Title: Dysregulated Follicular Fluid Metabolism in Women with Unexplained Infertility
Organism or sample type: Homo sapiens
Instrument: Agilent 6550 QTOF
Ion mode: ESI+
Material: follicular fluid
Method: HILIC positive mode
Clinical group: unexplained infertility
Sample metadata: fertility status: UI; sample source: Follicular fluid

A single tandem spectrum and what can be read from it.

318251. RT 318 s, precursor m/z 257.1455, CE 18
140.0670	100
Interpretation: The ion is C10H22N2NaO4+. Another ion of the same compound would help confirm this.
Peak assignments: 140.0670: C5H11NNaO2+
